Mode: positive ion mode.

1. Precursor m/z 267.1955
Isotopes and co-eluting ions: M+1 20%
top [above 70% of base peak]: 267.196 [precursor] | mid [10-30%]: 140.047 [C7H8O3+•] | low [below 10%]: 55.055 [C4H7+] 57.071 [C4H9+] 67.055 [C5H7+] 69.071 [C5H9+] 81.070 [C6H9+] 91.055 [C7H7+] 95.050 [C6H7O+] 95.086 [C7H11+] 127.039 [C6H7O3+] 141.055 [C7H9O3+] 153.055 [C8H9O3+] 239.201 [C15H27O2+ loss of CO]
-> C16H27O3+; most likely C16H26O3 as [M+H]+. No structure assigned. Confidence 0.99. tR 12.4 min. Collision energy 55.

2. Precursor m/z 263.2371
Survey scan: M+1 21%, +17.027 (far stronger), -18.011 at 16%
top [above 70% of base peak]: 67.055 [C5H7+] 81.071 [C6H9+] 95.086 [C7H11+] | high [30-70%]: 109.102 [C8H13+] | mid [10-30%]: 55.055 [C4H7+] 69.071 [C5H9+] 79.055 [C6H7+] 91.055 [C7H7+] 93.070 [C7H9+] 105.070 [C8H9+] 107.086 [C8H11+] 119.086 [C9H11+] 121.102 [C9H13+] 133.102 [C10H13+]
-> Ion formula C18H31O+; adduct and structure open. Confidence 1.00. tR 12.4 min. Collision energy 55.

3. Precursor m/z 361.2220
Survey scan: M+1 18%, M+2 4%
top [above 70% of base peak]: 129.019 [C5H5O4+] | mid [10-30%]: 68.998 [C3HO2+] 139.003 | low [below 10%]: 57.071 [C4H9+] 87.008 [C3H3O3+] 111.008 [C5H3O3+] 130.022 157.013 [C6H5O5+]
-> C18H32O7, seen as [M+H]+. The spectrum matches Tributyl citrate, CCCCOC(=O)CC(O)(CC(=O)OCCCC)C(=O)OCCCC (MSI level 2). tR 12.4 min. Collision energy 55.

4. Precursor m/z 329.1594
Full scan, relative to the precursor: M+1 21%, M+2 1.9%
top [above 70% of base peak]: 129.019 [C5H5O4+] | high [30-70%]: 139.003 | mid [10-30%]: 68.998 [C3HO2+] 111.008 [C5H3O3+] | low [below 10%]: 57.071 [C4H9+] 61.029 [C2H5O2+] 86.061 87.008 [C3H3O3+] 110.061 112.067 130.022 157.013 [C6H5O5+] 268.264
-> Ion formula C16H25O7+; adduct and structure open. Confidence 0.99. tR 12.4 min. Collision energy 55.
Candidates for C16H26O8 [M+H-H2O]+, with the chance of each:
  10% CCCCCCCCOC(=O)CC(O)(CC(=O)OC(C)=O)C(=O)O
  9% CCCCOC(=O)CC(O)(CC(=O)OCCCC)C(=O)OC(C)=O
  9% CCCCOC(=O)CC(O)(CC(=O)OC(C)=O)C(=O)OCCCC
  5% 3-acetyloxycarbonyl-3-hydroxy-5-octoxy-5-oxopentanoic acid, CCCCCCCCOC(=O)CC(O)(CC(=O)O)C(=O)OC(C)=O
  5% CCCCC(CC)COC(=O)CC(O)(CC(=O)OC(C)=O)C(=O)O
  62% other

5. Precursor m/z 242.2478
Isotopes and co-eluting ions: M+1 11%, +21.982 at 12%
top [above 70% of base peak]: 67.055 [C5H7+] 81.071 [C6H9+] 95.086 [C7H11+] | high [30-70%]: 55.055 [C4H7+] 69.071 [C5H9+] 109.102 [C8H13+] 242.248 [precursor] | mid [10-30%]: 57.071 [C4H9+] 71.050 [C4H7O+] 79.055 [C6H7+] 83.086 [C6H11+] 88.076 [C4H10NO+] 93.070 [C7H9+] 123.117 [C9H15+]
-> C15H32NO+; most likely C15H31NO as [M+H]+. No structure assigned. Confidence 0.94. tR 12.5 min. Collision energy 55.

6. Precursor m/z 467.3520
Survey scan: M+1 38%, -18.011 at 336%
top [above 70% of base peak]: 91.055 [C7H7+] 133.101 [C10H13+] | high [30-70%]: 179.086 [C14H11+] | mid [10-30%]: 57.071 [C4H9+] 71.086 [C5H11+] 81.071 [C6H9+] 95.086 [C7H11+] 105.070 [C8H9+] 147.081 [C10H11O+] 171.081 [C12H11O+] 178.078 [C14H10+•] 187.076 [C12H11O2+] 225.091 [C15H13O2+] | low [below 10%]: 67.055 [C5H7+]
-> Best ion formula, uncertain: C31H47O3+. Confidence 0.83. tR 12.4 min. Collision energy 55.

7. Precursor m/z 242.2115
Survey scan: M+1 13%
top [above 70% of base peak]: 67.055 [C5H7+] 81.071 [C6H9+] 95.086 [C7H11+] | high [30-70%]: 55.055 [C4H7+] 69.071 [C5H9+] 109.102 [C8H13+] | mid [10-30%]: 57.071 [C4H9+] 71.050 [C4H7O+] 79.055 [C6H7+] 83.086 [C6H11+] 93.070 [C7H9+] 97.102 [C7H13+] 123.117 [C9H15+] 185.108
-> Ion formula C14H28NO2+; adduct and structure open. Confidence 0.99. tR 12.4 min. Collision energy 55.

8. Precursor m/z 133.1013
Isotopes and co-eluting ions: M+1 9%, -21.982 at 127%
top [above 70% of base peak]: 91.055 [C7H7+ loss of C3H6] | mid [10-30%]: 104.062 [C8H8+•] 105.070 [C8H9+ loss of C2H4] | low [below 10%]: 65.039 79.055 92.058 103.055 133.101 [precursor]
-> Ion formula C10H13+; adduct and structure open. Confidence 0.99. Co-elutes with scan 6, which gives this ion as a fragment: possibly formed in the source. tR 12.4 min. Collision energy 55.

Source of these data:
Sample origin: Bacteroides fragilis
Instrument: Thermo Q-Exactive HF
Material: microbial cells
Treatment: 13C-labelled inulin tracer
Time: 24 h
Method: Fmoc-derivatization-LC-HRMS
Strain: ATCC 25285
Run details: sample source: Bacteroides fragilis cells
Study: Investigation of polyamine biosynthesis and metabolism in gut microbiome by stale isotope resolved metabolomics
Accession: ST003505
